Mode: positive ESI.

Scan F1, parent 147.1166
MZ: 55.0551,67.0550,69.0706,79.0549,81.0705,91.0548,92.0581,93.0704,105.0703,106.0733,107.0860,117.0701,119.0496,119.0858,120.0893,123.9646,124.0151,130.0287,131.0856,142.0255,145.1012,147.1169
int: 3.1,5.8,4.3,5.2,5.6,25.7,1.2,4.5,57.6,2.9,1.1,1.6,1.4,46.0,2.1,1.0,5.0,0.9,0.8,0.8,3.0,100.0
label: C4H7+,C5H7+,C5H9+,C6H7+,C6H9+,C7H7+,-,C7H9+,C8H9+,-,-,-,-,C9H11+,-,-,-,-,-,-,-,C11H15+ (precursor)
Annotation?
Ion formula C11H15+; adduct and structure open. Eluted at 5.1 min.

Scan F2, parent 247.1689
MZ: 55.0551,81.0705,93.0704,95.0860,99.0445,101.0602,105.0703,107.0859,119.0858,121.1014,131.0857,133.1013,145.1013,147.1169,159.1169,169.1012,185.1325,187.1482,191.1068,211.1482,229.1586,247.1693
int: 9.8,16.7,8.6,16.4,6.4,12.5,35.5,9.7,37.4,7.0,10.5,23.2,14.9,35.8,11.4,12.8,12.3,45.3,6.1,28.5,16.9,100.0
label: C4H7+,C6H9+,C7H9+,C7H11+,C5H7O2+,C5H9O2+,C8H9+,C8H11+,C9H11+,C9H13+,C10H11+,C10H13+,C11H13+,C11H15+,C12H15+,C13H13+,C14H17+,C14H19+,C12H15O2+,C16H19+,C16H21O+,C16H23O2+ (precursor)
What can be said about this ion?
Ion formula C16H23O2+; adduct and structure open. Eluted at 5.1 min.

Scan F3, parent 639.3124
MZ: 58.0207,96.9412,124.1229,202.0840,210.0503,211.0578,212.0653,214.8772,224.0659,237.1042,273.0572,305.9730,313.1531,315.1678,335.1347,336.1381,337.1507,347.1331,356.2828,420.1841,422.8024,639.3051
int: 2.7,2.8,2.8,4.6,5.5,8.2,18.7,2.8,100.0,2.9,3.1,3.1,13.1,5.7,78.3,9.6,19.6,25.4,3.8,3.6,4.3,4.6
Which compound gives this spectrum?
Unassigned. Eluted at 5.1 min.

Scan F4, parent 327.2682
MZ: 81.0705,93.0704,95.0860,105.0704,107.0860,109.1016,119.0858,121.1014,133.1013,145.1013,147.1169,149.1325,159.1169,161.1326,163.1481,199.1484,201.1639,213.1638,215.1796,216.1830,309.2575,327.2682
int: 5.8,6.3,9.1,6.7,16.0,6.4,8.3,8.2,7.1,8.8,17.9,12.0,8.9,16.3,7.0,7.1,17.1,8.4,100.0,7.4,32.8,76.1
label: C6H9+,C7H9+,C7H11+,C8H9+,C8H11+,C8H13+,C9H11+,C9H13+,C10H13+,C11H13+,C11H15+,C11H17+,C12H15+,C12H17+,C12H19+,C15H19+,C15H21+,C16H21+,C16H23+,-,C23H33+,C23H35O+ (precursor)
What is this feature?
Ion formula C23H35O+; adduct and structure open. Class: Steroids and steroid derivatives. Eluted at 5.1 min.
Ranked candidates for C23H34O [M+H]+: C=C1C=CCC23CCC4C(CCC5CC(O)CCC54C)C2CCC13: 7% | C#CC(C)C1CCC2C3CC=C4CC(O)CCC4(C)C3CCC12C: 6% | CC1CC(O)CC2CCC3=C4CCC5CCCCC5C4=CCC3C12: 3% | other: 84%

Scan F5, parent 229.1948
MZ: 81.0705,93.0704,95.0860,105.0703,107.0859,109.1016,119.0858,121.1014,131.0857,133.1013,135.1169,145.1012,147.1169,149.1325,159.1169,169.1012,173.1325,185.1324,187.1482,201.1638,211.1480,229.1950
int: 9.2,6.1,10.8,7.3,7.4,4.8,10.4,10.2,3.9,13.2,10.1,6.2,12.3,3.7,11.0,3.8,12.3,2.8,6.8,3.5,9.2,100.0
label: C6H9+,C7H9+,C7H11+,C8H9+,C8H11+,C8H13+,C9H11+,C9H13+,C10H11+,C10H13+,C10H15+,C11H13+,C11H15+,C11H17+,C12H15+,-,C13H17+,C14H17+,C14H19+,C15H21+,-,C17H25+ (precursor)
What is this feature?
Ion formula C17H25+; adduct and structure open. Eluted at 5.1 min.

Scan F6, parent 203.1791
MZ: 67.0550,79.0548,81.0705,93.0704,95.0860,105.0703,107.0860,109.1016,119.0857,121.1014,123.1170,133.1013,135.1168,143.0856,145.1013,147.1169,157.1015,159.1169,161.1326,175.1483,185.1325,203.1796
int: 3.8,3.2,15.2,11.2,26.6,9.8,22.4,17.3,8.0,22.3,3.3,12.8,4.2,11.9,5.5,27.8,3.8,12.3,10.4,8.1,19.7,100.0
label: C5H7+,C6H7+,C6H9+,C7H9+,C7H11+,C8H9+,C8H11+,C8H13+,C9H11+,C9H13+,C9H15+,C10H13+,C10H15+,-,C11H13+,C11H15+,-,C12H15+,C12H17+,C13H19+,-,C15H23+ (precursor)
Best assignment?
Ion formula C15H23+; adduct and structure open. Eluted at 5.1 min.

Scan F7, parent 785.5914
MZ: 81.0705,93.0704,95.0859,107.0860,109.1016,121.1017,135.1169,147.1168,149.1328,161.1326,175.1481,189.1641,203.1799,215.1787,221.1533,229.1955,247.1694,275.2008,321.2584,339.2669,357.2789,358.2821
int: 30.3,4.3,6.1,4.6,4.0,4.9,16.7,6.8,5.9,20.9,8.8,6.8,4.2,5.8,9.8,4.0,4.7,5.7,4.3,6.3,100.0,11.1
label: C6H9+,C7H9+,C7H11+,C8H11+,-,C9H13+,C10H15+,C11H15+,C11H17+,C12H17+,C13H19+,C14H21+,C15H23+,-,C14H21O2+,-,C16H23O2+,C18H27O2+,C24H33+,-,C24H37O2+,-
Annotation?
Ion formula C48H81O8+; adduct and structure open. Eluted at 5.1 min.
Ranked candidates for C24H40O4 [2M+H]+: Hyodeoxycholic acid, CC(CCC(=O)O)C1CCC2C3CC(O)C4CC(O)CCC4(C)C3CCC12C: 30% | ChenoDeoxyCholic acid, CC(CCC(=O)O)C1CCC2C3C(O)CC4CC(O)CCC4(C)C3CCC12C: 12% | CC(CCC(=O)O)C1CCC2C3CCC4CC(O)CCC4(C)C3C(O)CC12C: 4% | other: 54%

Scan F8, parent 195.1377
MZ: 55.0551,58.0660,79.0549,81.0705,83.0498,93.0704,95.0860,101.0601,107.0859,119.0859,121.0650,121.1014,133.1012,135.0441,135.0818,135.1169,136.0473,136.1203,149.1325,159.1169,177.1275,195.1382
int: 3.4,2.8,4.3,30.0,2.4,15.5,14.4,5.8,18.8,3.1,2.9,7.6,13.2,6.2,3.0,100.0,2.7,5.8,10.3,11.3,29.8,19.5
label: -,-,C6H7+,C6H9+,-,C7H9+,C7H11+,C5H9O2+,C8H11+,-,-,C9H13+,C10H13+,-,-,C10H15+,-,-,C11H17+,C12H15+,C12H17O+,C12H19O2+ (precursor)
Annotation?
Ion formula C12H19O2+; adduct and structure open. Eluted at 5.1 min.

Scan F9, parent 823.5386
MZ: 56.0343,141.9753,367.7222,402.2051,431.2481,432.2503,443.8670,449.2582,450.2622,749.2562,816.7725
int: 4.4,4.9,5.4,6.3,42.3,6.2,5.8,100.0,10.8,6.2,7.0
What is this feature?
Unassigned. Eluted at 5.1 min.

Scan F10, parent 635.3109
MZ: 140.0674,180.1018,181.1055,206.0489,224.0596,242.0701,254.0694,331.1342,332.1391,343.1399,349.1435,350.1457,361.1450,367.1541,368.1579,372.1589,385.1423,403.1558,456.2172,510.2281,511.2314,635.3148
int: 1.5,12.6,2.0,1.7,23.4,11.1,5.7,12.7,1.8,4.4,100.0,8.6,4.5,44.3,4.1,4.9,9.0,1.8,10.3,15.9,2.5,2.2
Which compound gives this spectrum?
Unassigned. Eluted at 5.2 min.

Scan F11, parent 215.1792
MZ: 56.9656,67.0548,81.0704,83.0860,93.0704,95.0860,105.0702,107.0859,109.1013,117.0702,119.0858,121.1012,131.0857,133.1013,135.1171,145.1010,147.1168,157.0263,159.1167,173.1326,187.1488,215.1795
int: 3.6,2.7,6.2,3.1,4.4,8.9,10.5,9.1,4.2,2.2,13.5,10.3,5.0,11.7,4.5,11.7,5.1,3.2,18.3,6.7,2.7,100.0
label: -,C5H7+,C6H9+,C6H11+,C7H9+,C7H11+,C8H9+,C8H11+,C8H13+,C9H9+,C9H11+,C9H13+,C10H11+,C10H13+,C10H15+,C11H13+,C11H15+,-,C12H15+,C13H17+,C14H19+,C16H23+ (precursor)
What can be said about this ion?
Ion formula C16H23+; adduct and structure open. Eluted at 5.2 min.

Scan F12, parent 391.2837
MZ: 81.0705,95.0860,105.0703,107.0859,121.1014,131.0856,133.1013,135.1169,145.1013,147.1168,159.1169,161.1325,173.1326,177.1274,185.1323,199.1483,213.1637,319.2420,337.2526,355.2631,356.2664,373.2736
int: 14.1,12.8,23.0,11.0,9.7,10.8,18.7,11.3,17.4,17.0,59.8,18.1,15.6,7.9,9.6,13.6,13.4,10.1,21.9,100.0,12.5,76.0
label: C6H9+,C7H11+,C8H9+,C8H11+,C9H13+,C10H11+,C10H13+,C10H15+,C11H13+,C11H15+,C12H15+,C12H17+,C13H17+,C12H17O+,C14H17+,C15H19+,C16H21+,C24H31+,C24H33O+,C24H35O2+,-,C24H37O3+
Identity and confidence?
Likely formula C24H38O4 ([M+H]+, ion C24H39O4+). Class: Steroids and steroid derivatives. Eluted at 5.2 min.
Ranked candidates for C24H38O4 [M+H]+: CC(CCC(=O)O)C1CCC2C3CC(=O)C4CC(O)CCC4(C)C3CCC12C: 9% | 3beta,7beta-Dihydroxychol-5-en-24-oic Acid, CC(CCC(=O)O)C1CCC2C3C(O)C=C4CC(O)CCC4(C)C3CCC12C: 5% | other: 86%

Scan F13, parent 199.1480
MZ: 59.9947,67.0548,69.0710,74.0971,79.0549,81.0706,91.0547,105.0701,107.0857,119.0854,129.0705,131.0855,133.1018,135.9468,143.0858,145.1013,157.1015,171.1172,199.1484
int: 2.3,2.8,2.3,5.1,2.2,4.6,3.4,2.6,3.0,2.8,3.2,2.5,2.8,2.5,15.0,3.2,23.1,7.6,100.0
label: -,C5H7+,C5H9+,-,C6H7+,C6H9+,C7H7+,C8H9+,C8H11+,C9H11+,C10H9+,C10H11+,C10H13+,-,C11H11+,C11H13+,C12H13+,C13H15+,C15H19+ (precursor)
Best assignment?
Ion formula C15H19+; adduct and structure open. Possibly formed in the source. Eluted at 5.2 min.

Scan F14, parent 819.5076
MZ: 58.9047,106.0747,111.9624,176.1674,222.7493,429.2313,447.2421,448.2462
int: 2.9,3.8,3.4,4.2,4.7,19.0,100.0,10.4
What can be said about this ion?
No confident match or formula. Eluted at 5.3 min.

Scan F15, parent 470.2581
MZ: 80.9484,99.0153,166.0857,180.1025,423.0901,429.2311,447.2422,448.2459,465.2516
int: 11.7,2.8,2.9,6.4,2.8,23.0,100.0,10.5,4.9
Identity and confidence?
Unassigned. Eluted at 5.3 min.

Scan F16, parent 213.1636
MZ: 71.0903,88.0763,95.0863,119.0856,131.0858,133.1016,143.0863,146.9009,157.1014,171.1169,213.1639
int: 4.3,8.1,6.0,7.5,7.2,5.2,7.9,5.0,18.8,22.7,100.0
label: -,-,C7H11+,C9H11+,C10H11+,C10H13+,C11H11+,-,C12H13+,C13H15+,C16H21+ (precursor)
Annotation?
Ion formula C16H21+; adduct and structure open. Eluted at 5.3 min.
Ranked candidates for C16H22O [M+H-H2O]+: 1,4a-dimethyl-2,3,4,9,10,10a-hexahydrophenanthren-1-ol, CC1(O)CCCC2(C)c3ccccc3CCC12: 13% | 1,1,4a-trimethyl-3,4,9,9a-tetrahydro-2H-fluoren-9-ol, CC1(C)CCCC2(C)c3ccccc3C(O)C12: 7% | 2,4a-dimethyl-1,3,4,9,10,10a-hexahydrophenanthren-2-ol, CC1(O)CCC2(C)c3ccccc3CCC2C1: 5% | other: 75%

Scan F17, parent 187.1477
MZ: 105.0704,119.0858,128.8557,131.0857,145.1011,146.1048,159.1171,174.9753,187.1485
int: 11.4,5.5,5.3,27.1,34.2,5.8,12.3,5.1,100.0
label: C8H9+,C9H11+,-,C10H11+,C11H13+,-,C12H15+,-,C14H19+ (precursor)
What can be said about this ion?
Ion formula C14H19+; adduct and structure open. Eluted at 5.3 min.

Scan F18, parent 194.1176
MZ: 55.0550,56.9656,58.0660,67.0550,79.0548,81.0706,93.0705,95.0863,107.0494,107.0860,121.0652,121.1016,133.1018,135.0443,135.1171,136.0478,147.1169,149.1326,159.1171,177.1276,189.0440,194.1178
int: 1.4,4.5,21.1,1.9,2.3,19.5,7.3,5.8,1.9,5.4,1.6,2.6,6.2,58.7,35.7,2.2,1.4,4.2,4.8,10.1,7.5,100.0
label: -,-,C3H8N+,-,-,C6H9+,C7H9+,C7H11+,-,C8H11+,-,C9H13+,C10H13+,C8H7O2+,C10H15+,-,-,-,-,-,-,C11H16NO2+ (precursor)
Best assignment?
Ion formula C11H16NO2+; adduct and structure open. Eluted at 5.3 min.
Ranked candidates for C11H16NO2 [M]+: (4-carboxyphenyl)methyl-trimethylazanium, C[N+](C)(C)Cc1ccc(C(=O)O)cc1: 30% | other: 70%

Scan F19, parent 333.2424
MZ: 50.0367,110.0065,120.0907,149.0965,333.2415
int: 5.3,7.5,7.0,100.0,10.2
label: -,-,-,C10H13O+,C21H33O3+ (precursor)
Best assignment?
Ion formula C21H33O3+; adduct and structure open. Eluted at 5.4 min.
Ranked candidates for C21H32O3 [M+H]+: COC(=O)C1(C)CCCC2(C)C3CCC(C(C)C)C(=O)C3=CCC12: 6% | CC1CCC(C(=O)OCc2cc(C(C)C)c(O)c(C(C)C)c2)CC1: 4% | other: 90%

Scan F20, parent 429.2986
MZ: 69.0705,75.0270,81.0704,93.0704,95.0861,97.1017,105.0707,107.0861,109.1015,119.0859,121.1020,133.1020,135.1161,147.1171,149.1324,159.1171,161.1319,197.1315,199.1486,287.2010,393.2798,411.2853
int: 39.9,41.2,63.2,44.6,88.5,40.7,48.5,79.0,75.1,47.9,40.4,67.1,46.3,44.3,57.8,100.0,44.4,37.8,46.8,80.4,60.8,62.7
label: C5H9+,-,C6H9+,C7H9+,C7H11+,C7H13+,C8H9+,C8H11+,C8H13+,C9H11+,C9H13+,C10H13+,-,C11H15+,C11H17+,C12H15+,C12H17+,-,C15H19+,C19H27O2+,C27H37O2+,-
What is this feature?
Ion formula C27H41O4+; adduct and structure open. Eluted at 5.4 min.

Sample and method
Organism or sample type: Rattus norvegicus
MS platform: Q Exactive
Run details: material: feces; extract: methanol-water methanol-water (1:1); strain: Sprague Dawley; method: C18 reverse phase, positive mode, Q Exactive; time: time point 4; latitude and longitude as deposited: 42.06 N, 87.67 W; sleep: ad libitum; treatment: control diet
Project: ONR Primary - Stool and Plasma
